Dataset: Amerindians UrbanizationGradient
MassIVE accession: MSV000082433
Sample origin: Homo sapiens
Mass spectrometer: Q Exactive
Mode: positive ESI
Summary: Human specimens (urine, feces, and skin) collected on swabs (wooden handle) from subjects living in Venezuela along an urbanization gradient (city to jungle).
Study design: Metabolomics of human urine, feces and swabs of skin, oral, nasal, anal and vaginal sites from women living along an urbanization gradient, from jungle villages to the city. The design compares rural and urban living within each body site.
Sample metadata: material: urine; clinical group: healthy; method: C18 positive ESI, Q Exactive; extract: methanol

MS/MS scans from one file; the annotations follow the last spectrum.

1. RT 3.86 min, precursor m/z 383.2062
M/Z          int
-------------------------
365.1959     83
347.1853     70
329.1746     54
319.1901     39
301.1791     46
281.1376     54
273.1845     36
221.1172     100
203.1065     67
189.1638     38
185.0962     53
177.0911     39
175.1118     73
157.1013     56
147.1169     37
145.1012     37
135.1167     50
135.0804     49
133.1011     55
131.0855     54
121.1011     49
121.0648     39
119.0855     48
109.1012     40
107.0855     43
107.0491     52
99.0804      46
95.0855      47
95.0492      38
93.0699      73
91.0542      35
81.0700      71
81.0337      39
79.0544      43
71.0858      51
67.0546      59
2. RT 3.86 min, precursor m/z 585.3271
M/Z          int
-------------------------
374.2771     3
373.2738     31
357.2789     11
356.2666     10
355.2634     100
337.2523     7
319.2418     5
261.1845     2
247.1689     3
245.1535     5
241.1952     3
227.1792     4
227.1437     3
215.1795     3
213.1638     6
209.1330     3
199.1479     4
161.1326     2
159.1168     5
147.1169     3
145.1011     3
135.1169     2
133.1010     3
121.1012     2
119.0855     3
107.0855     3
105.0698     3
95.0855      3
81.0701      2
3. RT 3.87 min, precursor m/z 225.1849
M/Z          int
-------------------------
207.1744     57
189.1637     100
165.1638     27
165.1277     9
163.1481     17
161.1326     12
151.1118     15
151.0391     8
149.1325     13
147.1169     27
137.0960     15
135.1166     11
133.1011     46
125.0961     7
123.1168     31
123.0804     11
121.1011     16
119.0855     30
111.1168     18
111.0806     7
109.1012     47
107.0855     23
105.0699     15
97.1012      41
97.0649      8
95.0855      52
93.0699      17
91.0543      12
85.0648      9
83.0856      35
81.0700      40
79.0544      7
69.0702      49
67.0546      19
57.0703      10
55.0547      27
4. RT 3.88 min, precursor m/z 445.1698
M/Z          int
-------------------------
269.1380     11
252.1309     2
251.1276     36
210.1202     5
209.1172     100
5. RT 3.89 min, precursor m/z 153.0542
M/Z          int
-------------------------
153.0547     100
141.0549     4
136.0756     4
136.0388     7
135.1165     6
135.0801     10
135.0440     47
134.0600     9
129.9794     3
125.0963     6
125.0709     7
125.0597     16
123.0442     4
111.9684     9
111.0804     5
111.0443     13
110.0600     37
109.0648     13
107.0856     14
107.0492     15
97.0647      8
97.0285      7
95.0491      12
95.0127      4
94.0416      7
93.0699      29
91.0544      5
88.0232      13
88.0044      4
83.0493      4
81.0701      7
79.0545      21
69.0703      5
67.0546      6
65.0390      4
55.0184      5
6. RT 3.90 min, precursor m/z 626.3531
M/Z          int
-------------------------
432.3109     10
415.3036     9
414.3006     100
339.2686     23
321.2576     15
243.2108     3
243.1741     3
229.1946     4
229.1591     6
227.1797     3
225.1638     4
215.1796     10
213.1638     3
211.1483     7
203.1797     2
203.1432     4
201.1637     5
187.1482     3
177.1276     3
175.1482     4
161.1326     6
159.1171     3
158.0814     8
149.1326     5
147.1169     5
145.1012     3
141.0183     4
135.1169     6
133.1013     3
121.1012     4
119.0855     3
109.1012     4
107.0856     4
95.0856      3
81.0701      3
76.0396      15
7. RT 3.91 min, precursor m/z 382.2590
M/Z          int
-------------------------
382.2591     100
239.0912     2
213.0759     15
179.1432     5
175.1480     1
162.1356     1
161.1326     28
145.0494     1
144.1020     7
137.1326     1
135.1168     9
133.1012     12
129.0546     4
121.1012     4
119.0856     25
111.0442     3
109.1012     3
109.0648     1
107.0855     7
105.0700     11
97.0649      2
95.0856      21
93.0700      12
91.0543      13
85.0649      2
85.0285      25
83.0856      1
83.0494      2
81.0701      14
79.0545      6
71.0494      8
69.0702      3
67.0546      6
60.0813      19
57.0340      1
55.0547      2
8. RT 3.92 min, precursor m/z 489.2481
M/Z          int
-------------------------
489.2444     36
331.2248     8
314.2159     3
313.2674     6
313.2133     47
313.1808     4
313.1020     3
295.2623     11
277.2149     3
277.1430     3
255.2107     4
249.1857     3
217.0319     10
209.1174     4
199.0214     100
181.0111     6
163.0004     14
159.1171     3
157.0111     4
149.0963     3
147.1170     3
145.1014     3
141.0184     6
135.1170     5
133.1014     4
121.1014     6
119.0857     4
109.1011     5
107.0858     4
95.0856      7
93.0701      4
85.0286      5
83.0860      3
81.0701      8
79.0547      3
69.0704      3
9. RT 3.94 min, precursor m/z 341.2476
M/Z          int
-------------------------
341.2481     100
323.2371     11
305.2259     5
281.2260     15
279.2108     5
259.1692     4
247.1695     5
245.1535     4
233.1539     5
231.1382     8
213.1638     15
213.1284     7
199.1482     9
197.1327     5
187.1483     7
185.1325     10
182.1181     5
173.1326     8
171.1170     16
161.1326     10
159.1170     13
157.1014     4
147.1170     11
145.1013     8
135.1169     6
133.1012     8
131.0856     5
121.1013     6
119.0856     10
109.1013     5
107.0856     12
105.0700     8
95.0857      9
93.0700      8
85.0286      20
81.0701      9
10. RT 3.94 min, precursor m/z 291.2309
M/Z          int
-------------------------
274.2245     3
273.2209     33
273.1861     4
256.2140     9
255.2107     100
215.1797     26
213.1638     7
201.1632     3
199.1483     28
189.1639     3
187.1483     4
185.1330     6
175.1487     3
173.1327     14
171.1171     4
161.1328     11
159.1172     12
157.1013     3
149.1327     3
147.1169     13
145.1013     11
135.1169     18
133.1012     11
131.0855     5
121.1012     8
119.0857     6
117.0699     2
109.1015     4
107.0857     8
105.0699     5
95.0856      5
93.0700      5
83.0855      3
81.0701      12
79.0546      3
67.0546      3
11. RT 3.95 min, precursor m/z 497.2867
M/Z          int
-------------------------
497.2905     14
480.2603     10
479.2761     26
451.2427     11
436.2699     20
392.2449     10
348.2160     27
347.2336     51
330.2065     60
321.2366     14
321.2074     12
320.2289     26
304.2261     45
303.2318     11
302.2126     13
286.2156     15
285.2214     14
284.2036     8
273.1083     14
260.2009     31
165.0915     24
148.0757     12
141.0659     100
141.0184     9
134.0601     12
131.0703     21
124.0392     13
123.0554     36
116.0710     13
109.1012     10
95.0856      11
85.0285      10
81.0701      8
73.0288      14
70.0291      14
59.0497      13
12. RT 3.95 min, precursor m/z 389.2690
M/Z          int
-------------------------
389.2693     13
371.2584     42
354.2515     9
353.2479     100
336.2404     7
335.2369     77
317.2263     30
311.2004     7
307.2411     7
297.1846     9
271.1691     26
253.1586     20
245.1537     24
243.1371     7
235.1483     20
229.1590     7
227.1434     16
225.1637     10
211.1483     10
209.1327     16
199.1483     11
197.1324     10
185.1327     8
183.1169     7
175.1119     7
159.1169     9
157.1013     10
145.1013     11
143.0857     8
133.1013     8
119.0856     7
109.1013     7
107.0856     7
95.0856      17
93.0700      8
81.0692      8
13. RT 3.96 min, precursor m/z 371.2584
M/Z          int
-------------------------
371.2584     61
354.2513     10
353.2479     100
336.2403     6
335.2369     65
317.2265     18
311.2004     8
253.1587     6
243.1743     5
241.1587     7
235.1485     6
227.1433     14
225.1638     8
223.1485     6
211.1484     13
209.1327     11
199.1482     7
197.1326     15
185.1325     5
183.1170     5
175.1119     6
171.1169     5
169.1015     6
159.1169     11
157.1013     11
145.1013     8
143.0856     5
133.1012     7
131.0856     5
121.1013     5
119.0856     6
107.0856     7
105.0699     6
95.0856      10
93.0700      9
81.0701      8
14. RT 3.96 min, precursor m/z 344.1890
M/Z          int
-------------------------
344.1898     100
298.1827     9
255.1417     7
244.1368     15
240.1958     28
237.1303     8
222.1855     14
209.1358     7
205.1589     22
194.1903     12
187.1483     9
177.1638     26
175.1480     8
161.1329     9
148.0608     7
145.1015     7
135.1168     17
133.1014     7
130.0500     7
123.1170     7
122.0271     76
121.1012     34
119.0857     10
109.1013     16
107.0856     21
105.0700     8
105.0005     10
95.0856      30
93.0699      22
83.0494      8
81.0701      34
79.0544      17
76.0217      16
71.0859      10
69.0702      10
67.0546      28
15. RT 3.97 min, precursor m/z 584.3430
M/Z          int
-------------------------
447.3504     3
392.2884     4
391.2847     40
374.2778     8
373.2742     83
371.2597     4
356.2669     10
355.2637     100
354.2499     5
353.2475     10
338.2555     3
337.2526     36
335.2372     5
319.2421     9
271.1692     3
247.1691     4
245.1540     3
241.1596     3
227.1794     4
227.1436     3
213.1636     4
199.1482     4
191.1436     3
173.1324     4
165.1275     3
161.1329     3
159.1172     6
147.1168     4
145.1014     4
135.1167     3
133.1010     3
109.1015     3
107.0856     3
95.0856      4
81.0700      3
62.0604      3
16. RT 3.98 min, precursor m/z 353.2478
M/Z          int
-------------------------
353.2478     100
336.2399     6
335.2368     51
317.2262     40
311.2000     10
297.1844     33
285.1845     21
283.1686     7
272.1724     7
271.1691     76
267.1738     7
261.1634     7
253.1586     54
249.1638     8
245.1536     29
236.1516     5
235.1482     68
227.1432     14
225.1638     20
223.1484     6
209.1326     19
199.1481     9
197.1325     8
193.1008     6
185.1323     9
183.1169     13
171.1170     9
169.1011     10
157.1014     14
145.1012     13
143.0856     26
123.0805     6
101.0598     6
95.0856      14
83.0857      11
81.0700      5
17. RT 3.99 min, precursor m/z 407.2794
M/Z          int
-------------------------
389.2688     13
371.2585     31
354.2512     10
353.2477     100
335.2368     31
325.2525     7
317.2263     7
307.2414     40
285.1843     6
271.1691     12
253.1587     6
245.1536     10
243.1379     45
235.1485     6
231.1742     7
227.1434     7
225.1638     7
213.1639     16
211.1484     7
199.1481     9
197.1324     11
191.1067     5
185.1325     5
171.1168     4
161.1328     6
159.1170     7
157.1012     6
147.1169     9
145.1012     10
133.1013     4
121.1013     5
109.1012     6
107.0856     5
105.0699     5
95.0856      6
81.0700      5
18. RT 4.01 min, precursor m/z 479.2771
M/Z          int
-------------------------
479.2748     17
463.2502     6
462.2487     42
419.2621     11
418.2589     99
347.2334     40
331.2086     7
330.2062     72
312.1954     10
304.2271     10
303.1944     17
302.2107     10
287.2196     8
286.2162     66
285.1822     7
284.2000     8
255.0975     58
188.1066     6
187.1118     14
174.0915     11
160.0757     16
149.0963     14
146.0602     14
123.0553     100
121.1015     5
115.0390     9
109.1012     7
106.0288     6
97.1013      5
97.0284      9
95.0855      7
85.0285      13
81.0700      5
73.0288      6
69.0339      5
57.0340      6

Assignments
1 (383.2062): The ion is C20H31O7+.
Peak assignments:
  67.0546 = C5H7+
  71.0858 = C5H11+
  79.0544 = C6H7+
  81.0337 = C5H5O+
  81.0700 = C6H9+
  91.0542 = C7H7+
  93.0699 = C7H9+
  95.0492 = C6H7O+
  95.0855 = C7H11+
  99.0804 = C6H11O+
  107.0491 = C7H7O+
  107.0855 = C8H11+
  109.1012 = C8H13+
  119.0855 = C9H11+
  121.0648 = C8H9O+
  121.1011 = C9H13+
  131.0855 = C10H11+
  133.1011 = C10H13+
  135.0804 = C9H11O+
  135.1167 = C10H15+
  145.1012 = C11H13+
  147.1169 = C11H15+
  157.1013 = C12H13+
  175.1118 = C12H15O+
  177.0911 = C11H13O2+
  185.0962 = C13H13O+
  189.1638 = C14H21+
  203.1065 = C13H15O2+
  221.1172 = C13H17O3+
  273.1845 = C18H25O2+
  281.1376 = C15H21O5+
  301.1791 = C19H25O3+ (CH6O4 lost)
  319.1901 = C19H27O4+ (CH2O2 + H2O lost)
  329.1746 = C20H25O4+ (3 H2O lost)
  347.1853 = C20H27O5+ (2 H2O lost)
  365.1959 = C20H29O6+ (H2O lost)
2 (585.3271): Likely formula C30H48O11 ([M+H]+, ion C30H49O11+). Likely class: Steroids and steroid derivatives.
Candidates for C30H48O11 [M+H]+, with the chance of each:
  0.08 hyocholate 6-O-(beta-glucuronate), CC(CCC(=O)O)C1CCC2C3C(O)C(OC4OC(C(=O)O)C(O)C(O)C4O)C4CC(O)CCC4(C)C3CCC12C
  0.06 CC(CCC(=O)O)C1CCC2C3C(OC4OC(C(=O)O)C(O)C(O)C4O)C(O)C4CC(O)CCC4(C)C3CCC12C
  0.86 something else
Peak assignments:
  159.1168 = C12H15+
  213.1638 = C16H21+
  245.1535 = C16H21O2+
  319.2418 = C24H31+
  355.2634 = C24H35O2+
  357.2789 = C24H37O2+
  373.2738 = C24H37O3+
3 (225.1849): The ion is C14H25O2+.
Peak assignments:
  55.0547 = C4H7+
  57.0703 = C4H9+
  67.0546 = C5H7+
  69.0702 = C5H9+
  79.0544 = C6H7+
  81.0700 = C6H9+
  83.0856 = C6H11+
  85.0648 = C5H9O+
  91.0543 = C7H7+
  93.0699 = C7H9+
  95.0855 = C7H11+
  97.0649 = C6H9O+
  97.1012 = C7H13+
  105.0699 = C8H9+
  107.0855 = C8H11+
  109.1012 = C8H13+
  111.0806 = C7H11O+
  111.1168 = C8H15+
  119.0855 = C9H11+
  121.1011 = C9H13+
  123.0804 = C8H11O+
  123.1168 = C9H15+
  125.0961 = C8H13O+
  135.1166 = C10H15+ (C4H10O2 lost)
  137.0960 = C9H13O+ (C5H12O lost)
  147.1169 = C11H15+ (C3H10O2 lost)
  149.1325 = C11H17+ (C3H8O2 lost)
  151.1118 = C10H15O+ (C4H10O lost)
  161.1326 = C12H17+ (C2H8O2 lost)
  163.1481 = C12H19+ (C2H6O2 lost)
  165.1277 = C11H17O+ (C3H8O lost)
  165.1638 = C12H21+ (C2H4O2 lost)
  189.1637 = C14H21+ (2 H2O lost)
  207.1744 = C14H23O+ (H2O lost)
4 (445.1698): Likely formula C20H28O11 ([M+H]+, ion C20H29O11+).
Candidates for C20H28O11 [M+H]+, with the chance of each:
  0.11 CCCCCc1oc(CCC(=O)OC2OC(C(=O)O)C(O)C(O)C2O)c(C(=O)O)c1C (in silico)
  0.89 something else
Peak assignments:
  209.1172 = C12H17O3+
  251.1276 = C14H19O4+
  269.1380 = C14H21O5+
5 (153.0542): The ion is C8H9O3+.
Peak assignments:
  55.0184 = C3H3O+ (C5H6O2 lost)
  65.0390 = C5H5+ (C3H4O3 lost)
  67.0546 = C5H7+ (C3H2O3 lost)
  69.0703 = C5H9+ (C3O3 lost)
  79.0545 = C6H7+ (C2H2O3 lost)
  81.0701 = C6H9+ (C2O3 lost)
  83.0493 = C5H7O+ (C3H2O2 lost)
  91.0544 = C7H7+ (CH2O3 lost)
  94.0416 = C6H6O+•
  95.0127 = C5H3O2+ (C3H6O lost)
  95.0491 = C6H7O+ (C2H2O2 lost)
  97.0285 = C5H5O2+ (C3H4O lost)
  97.0647 = C6H9O+ (C2O2 lost)
  107.0492 = C7H7O+ (CH2O2 lost)
  109.0648 = C7H9O+ (CO2 lost)
  111.0443 = C6H7O2+ (C2H2O lost)
  123.0442 = C7H7O2+ (CH2O lost)
  125.0597 = C7H9O2+ (CO lost)
  135.0440 = C8H7O2+ (H2O lost)
  153.0547 = C8H9O3+ precursor
6 (626.3531): Likely formula C32H51NO11 ([M+H]+, ion C32H52NO11+). Likely class: Steroids and steroid derivatives.
Candidates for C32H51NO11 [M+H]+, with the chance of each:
  0.17 Glycochenodeoxycholic acid 3-glucuronide, CC(CCC(=O)NCC(=O)O)C1CCC2C3C(O)CC4CC(OC5OC(C(=O)O)C(O)C(O)C5O)CCC4(C)C3CCC12C
  0.12 CC(CCC(=O)NCC(=O)O)C1CCC2C3CCC4CC(OC5OC(C(=O)O)C(O)C(O)C5O)CCC4(C)C3CC(O)C12C (in silico)
  0.71 something else
Peak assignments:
  76.0396 = C2H6NO2+
  107.0856 = C8H11+
  135.1169 = C10H15+
  147.1169 = C11H15+
  149.1326 = C11H17+
  158.0814 = C7H12NO3+
  161.1326 = C12H17+
  201.1637 = C15H21+
  211.1483 = C16H19+
  215.1796 = C16H23+
  229.1591 = C16H21O+
  321.2576 = C24H33+
  339.2686 = C24H35O+
  414.3006 = C26H40NO3+
  432.3109 = C26H42NO4+
7 (382.2590): acylcarnitine; CAR 14:3;O; C21H35NO5; [M+H]+.
Peak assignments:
  55.0547 = C4H7+
  57.0340 = C3H5O+
  60.0813 = C3H10N+
  67.0546 = C5H7+
  69.0702 = C5H9+
  71.0494 = C4H7O+
  79.0545 = C6H7+
  81.0701 = C6H9+
  83.0494 = C5H7O+
  83.0856 = C6H11+
  85.0285 = C4H5O2+
  85.0649 = C5H9O+
  91.0543 = C7H7+
  93.0700 = C7H9+
  95.0856 = C7H11+
  97.0649 = C6H9O+
  105.0700 = C8H9+
  107.0855 = C8H11+
  109.0648 = C7H9O+
  109.1012 = C8H13+
  111.0442 = C6H7O2+
  119.0856 = C9H11+
  121.1012 = C9H13+
  129.0546 = C6H9O3+
  133.1012 = C10H13+
  135.1168 = C10H15+
  137.1326 = C10H17+
  144.1020 = C7H14NO2+
  145.0494 = C6H9O4+
  161.1326 = C12H17+
  175.1480 = C13H19+
  179.1432 = C12H19O+
  213.0759 = C10H13O5+
  239.0912 = C12H15O5+
  382.2591 = C21H36NO5+ precursor
8 (489.2481): Androsterone glucuronide, CC12CCC3C(CCC4CC(OC5OC(C(=O)O)C(O)C(O)C5O)CCC43C)C1CCC2=O or a close isomer (C25H38O8, [M+Na]+). Likely class: Steroids and steroid derivatives.
Candidates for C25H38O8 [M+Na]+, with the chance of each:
  0.48 Androsterone glucuronide, CC12CCC3C(CCC4CC(OC5OC(C(=O)O)C(O)C(O)C5O)CCC43C)C1CCC2=O
  0.05 5alpha-dihydrotestosterone 17-O-(beta-glucuronate), CC12CCC(=O)CC1CCC1C2CCC2(C)C(OC3OC(C(=O)O)C(O)C(O)C3O)CCC12
  0.47 something else
Peak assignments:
  81.0701 = C6H9+
  85.0286 = C4H5O2+
  95.0856 = C7H11+
  107.0858 = C8H11+
  109.1011 = C8H13+
  119.0857 = C9H11+
  121.1014 = C9H13+
  135.1170 = C10H15+
  141.0184 = C6H5O4+
  163.0004 = C6H4NaO4+
  181.0111 = C6H6NaO5+
  199.0214 = C6H8NaO6+
  217.0319 = C6H10NaO7+
  313.2133 = C19H30NaO2+
  331.2248 = C19H32NaO3+
  489.2444 = C25H38NaO8+ precursor
9 (341.2476): The ion is C23H33O2+. Likely class: Steroids and steroid derivatives.
Peak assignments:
  81.0701 = C6H9+
  85.0286 = C4H5O2+
  93.0700 = C7H9+
  95.0857 = C7H11+
  105.0700 = C8H9+
  107.0856 = C8H11+
  109.1013 = C8H13+
  119.0856 = C9H11+
  121.1013 = C9H13+
  131.0856 = C10H11+
  133.1012 = C10H13+
  135.1169 = C10H15+
  145.1013 = C11H13+
  147.1170 = C11H15+
  157.1014 = C12H13+
  159.1170 = C12H15+
  161.1326 = C12H17+
  171.1170 = C13H15+
  173.1326 = C13H17+
  185.1325 = C14H17+
  187.1483 = C14H19+
  197.1327 = C15H17+
  199.1482 = C15H19+
  213.1284 = C15H17O+
  213.1638 = C16H21+
  231.1382 = C15H19O2+
  233.1539 = C15H21O2+
  245.1535 = C16H21O2+ (C7H12 lost)
  247.1695 = C16H23O2+ (C7H10 lost)
  259.1692 = C17H23O2+ (C6H10 lost)
  279.2108 = C21H27+ (C2H6O2 lost)
  281.2260 = C21H29+ (C2H4O2 lost)
  305.2259 = C23H29+ (2 H2O lost)
  323.2371 = C23H31O+ (H2O lost)
  341.2481 = C23H33O2+ precursor
10 (291.2309): The ion is C19H31O2+. Likely class: Steroids and steroid derivatives.
Peak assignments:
  81.0701 = C6H9+
  93.0700 = C7H9+
  95.0856 = C7H11+
  105.0699 = C8H9+
  107.0857 = C8H11+
  109.1015 = C8H13+
  119.0857 = C9H11+
  121.1012 = C9H13+
  131.0855 = C10H11+
  133.1012 = C10H13+
  135.1169 = C10H15+
  145.1013 = C11H13+
  147.1169 = C11H15+
  159.1172 = C12H15+
  161.1328 = C12H17+
  173.1327 = C13H17+
  213.1638 = C16H21+ (C3H10O2 lost)
  215.1797 = C16H23+ (C3H8O2 lost)
  255.2107 = C19H27+ (2 H2O lost)
  273.2209 = C19H29O+ (H2O lost)
11 (497.2867): The ion is C25H41N2O8+.
Peak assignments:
  59.0497 = C3H7O+
  70.0291 = C3H4NO+
  73.0288 = C3H5O2+
  81.0701 = C6H9+
  85.0285 = C4H5O2+
  95.0856 = C7H11+
  109.1012 = C8H13+
  116.0710 = C5H10NO2+
  123.0554 = C6H7N2O+
  124.0392 = C6H6NO2+
  131.0703 = C6H11O3+
  134.0601 = C8H8NO+
  141.0184 = C6H5O4+
  141.0659 = C6H9N2O2+
  148.0757 = C9H10NO+
  165.0915 = C10H13O2+
  260.2009 = C17H26NO+
  273.1083 = C11H17N2O6+
  285.2214 = C20H29O+
  286.2156 = C19H28NO+
  302.2126 = C19H28NO2+
  303.2318 = C20H31O2+
  304.2261 = C19H30NO2+
  321.2074 = C19H29O4+
  330.2065 = C20H28NO3+
  347.2336 = C20H31N2O3+
  348.2160 = C20H30NO4+
  392.2449 = C22H34NO5+
  436.2699 = C24H38NO6+ (CH3NO2 lost)
  451.2427 = C23H35N2O7+ (C2H6O lost)
  479.2761 = C25H39N2O7+ (H2O lost)
  480.2603 = C25H38NO8+ (NH3 lost)
  497.2905 = C25H41N2O8+ precursor
12 (389.2690): The ion is C24H37O4+. Likely class: Steroids and steroid derivatives.
Peak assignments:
  81.0692 = C6H9+
  93.0700 = C7H9+
  95.0856 = C7H11+
  107.0856 = C8H11+
  109.1013 = C8H13+
  119.0856 = C9H11+
  133.1013 = C10H13+
  143.0857 = C11H11+
  145.1013 = C11H13+
  157.1013 = C12H13+
  159.1169 = C12H15+
  175.1119 = C12H15O+
  183.1169 = C14H15+
  185.1327 = C14H17+
  197.1324 = C15H17+
  199.1483 = C15H19+
  209.1327 = C16H17+
  211.1483 = C16H19+
  225.1637 = C17H21+
  227.1434 = C16H19O+
  229.1590 = C16H21O+
  243.1371 = C16H19O2+
  245.1537 = C16H21O2+
  271.1691 = C18H23O2+
  307.2411 = C23H31+ (CH6O4 lost)
  311.2004 = C21H27O2+ (C3H10O2 lost)
  317.2263 = C24H29+ (H8O4 lost)
  335.2369 = C24H31O+ (3 H2O lost)
  353.2479 = C24H33O2+ (2 H2O lost)
  371.2584 = C24H35O3+ (H2O lost)
  389.2693 = C24H37O4+ precursor
13 (371.2584): The ion is C24H35O3+. Likely class: Steroids and steroid derivatives. May be an in-source fragment of 12.
Peak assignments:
  81.0701 = C6H9+
  93.0700 = C7H9+
  95.0856 = C7H11+
  105.0699 = C8H9+
  107.0856 = C8H11+
  119.0856 = C9H11+
  121.1013 = C9H13+
  131.0856 = C10H11+
  133.1012 = C10H13+
  143.0856 = C11H11+
  145.1013 = C11H13+
  157.1013 = C12H13+
  159.1169 = C12H15+
  169.1015 = C13H13+
  171.1169 = C13H15+
  175.1119 = C12H15O+
  183.1170 = C14H15+
  185.1325 = C14H17+
  197.1326 = C15H17+
  199.1482 = C15H19+
  209.1327 = C16H17+
  211.1484 = C16H19+
  223.1485 = C17H19+
  225.1638 = C17H21+
  227.1433 = C16H19O+
  241.1587 = C17H21O+
  243.1743 = C17H23O+
  253.1587 = C18H21O+
  311.2004 = C21H27O2+ (C3H8O lost)
  317.2265 = C24H29+ (3 H2O lost)
  335.2369 = C24H31O+ (2 H2O lost)
  353.2479 = C24H33O2+ (H2O lost)
  371.2584 = C24H35O3+ precursor
14 (344.1890): The ion is C17H30NO4S+. Likely class: Carboxylic acids and derivatives.
Peak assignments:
  67.0546 = C5H7+
  69.0702 = C5H9+
  71.0859 = C5H11+
  76.0217 = C2H6NS+
  79.0544 = C6H7+
  81.0701 = C6H9+
  83.0494 = C5H7O+
  93.0699 = C7H9+
  95.0856 = C7H11+
  105.0005 = C3H5O2S+
  105.0700 = C8H9+
  107.0856 = C8H11+
  109.1013 = C8H13+
  119.0857 = C9H11+
  121.1012 = C9H13+
  122.0271 = C3H8NO2S+
  123.1170 = C9H15+
  130.0500 = C5H8NO3+
  133.1014 = C10H13+
  135.1168 = C10H15+
  145.1015 = C11H13+
  148.0608 = C5H10NO4+
  161.1329 = C12H17+
  175.1480 = C13H19+
  177.1638 = C13H21+
  187.1483 = C14H19+
  194.1903 = C13H24N+
  205.1589 = C14H21O+
  209.1358 = C13H21S+
  222.1855 = C14H24NO+
  237.1303 = C14H21OS+
  240.1958 = C14H26NO2+
  244.1368 = C12H22NO2S+
  255.1417 = C14H23O2S+ (C3H7NO2 lost)
  298.1827 = C16H28NO2S+ (CH2O2 lost)
  344.1898 = C17H30NO4S+ precursor
15 (584.3430): Likely formula C30H46O10 ([M+NH4]+, ion C30H50NO10+). Likely class: Steroids and steroid derivatives.
Peak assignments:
  95.0856 = C7H11+
  159.1172 = C12H15+
  173.1324 = C13H17+
  199.1482 = C15H19+
  213.1636 = C16H21+
  319.2421 = C24H31+
  355.2637 = C24H35O2+
  373.2742 = C24H37O3+
  391.2847 = C24H39O4+
16 (353.2478): The ion is C24H33O2+. Likely class: Steroids and steroid derivatives. Co-elutes with 12, which gives this ion as a fragment: possibly formed in the source.
Peak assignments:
  81.0700 = C6H9+
  83.0857 = C6H11+
  95.0856 = C7H11+
  101.0598 = C5H9O2+
  123.0805 = C8H11O+
  143.0856 = C11H11+
  145.1012 = C11H13+
  157.1014 = C12H13+
  169.1011 = C13H13+
  171.1170 = C13H15+
  183.1169 = C14H15+
  185.1323 = C14H17+
  193.1008 = C15H13+
  197.1325 = C15H17+
  199.1481 = C15H19+
  209.1326 = C16H17+
  223.1484 = C17H19+
  225.1638 = C17H21+
  227.1432 = C16H19O+
  235.1482 = C18H19+
  245.1536 = C16H21O2+
  249.1638 = C19H21+
  253.1586 = C18H21O+
  267.1738 = C19H23O+ (C5H10O lost)
  271.1691 = C18H23O2+ (C6H10 lost)
  283.1686 = C19H23O2+ (C5H10 lost)
  285.1845 = C19H25O2+ (C5H8 lost)
  297.1844 = C20H25O2+ (C4H8 lost)
  311.2000 = C21H27O2+ (C3H6 lost)
  317.2262 = C24H29+ (2 H2O lost)
  335.2368 = C24H31O+ (H2O lost)
  353.2478 = C24H33O2+ precursor
17 (407.2794): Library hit: 3-alpha-7-beta-12-keto; C24H38O5; [M+H]+; CC(CCC(=O)O)C1CCC2C3C(O)CC4CC(O)CCC4(C)C3CC(=O)C12C. (Lipids and lipid-like molecules > Steroids and steroid derivatives).
Peak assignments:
  81.0700 = C6H9+
  95.0856 = C7H11+
  105.0699 = C8H9+
  107.0856 = C8H11+
  109.1012 = C8H13+
  121.1013 = C9H13+
  133.1013 = C10H13+
  145.1012 = C11H13+
  147.1169 = C11H15+
  157.1012 = C12H13+
  159.1170 = C12H15+
  161.1328 = C12H17+
  171.1168 = C13H15+
  185.1325 = C14H17+
  191.1067 = C12H15O2+
  197.1324 = C15H17+
  199.1481 = C15H19+
  211.1484 = C16H19+
  213.1639 = C16H21+
  231.1742 = C16H23O+
  245.1536 = C16H21O2+
  307.2414 = C23H31+
  317.2263 = C24H29+ (H10O5 lost)
  325.2525 = C23H33O+ (CH6O4 lost)
  335.2368 = C24H31O+ (H8O4 lost)
  353.2477 = C24H33O2+ (3 H2O lost)
  371.2585 = C24H35O3+ (2 H2O lost)
  389.2688 = C24H37O4+ (H2O lost)
18 (479.2771): The ion is C25H39N2O7+.
Peak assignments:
  57.0340 = C3H5O+
  69.0339 = C4H5O+
  73.0288 = C3H5O2+
  81.0700 = C6H9+
  85.0285 = C4H5O2+
  95.0855 = C7H11+
  97.0284 = C5H5O2+
  97.1013 = C7H13+
  106.0288 = C6H4NO+
  109.1012 = C8H13+
  115.0390 = C5H7O3+
  121.1015 = C9H13+
  123.0553 = C6H7N2O+
  146.0602 = C9H8NO+
  149.0963 = C10H13O+
  160.0757 = C10H10NO+
  174.0915 = C11H12NO+
  187.1118 = C13H15O+
  188.1066 = C12H14NO+
  255.0975 = C11H15N2O5+
  284.2000 = C19H26NO+
  285.1822 = C14H25N2O4+
  286.2162 = C19H28NO+
  302.2107 = C19H28NO2+
  303.1944 = C19H27O3+
  304.2271 = C19H30NO2+
  312.1954 = C20H26NO2+
  330.2062 = C20H28NO3+
  347.2334 = C20H31N2O3+
  418.2589 = C24H36NO5+ (CH3NO2 lost)
  462.2487 = C25H36NO7+ (NH3 lost)
  479.2748 = C25H39N2O7+ precursor
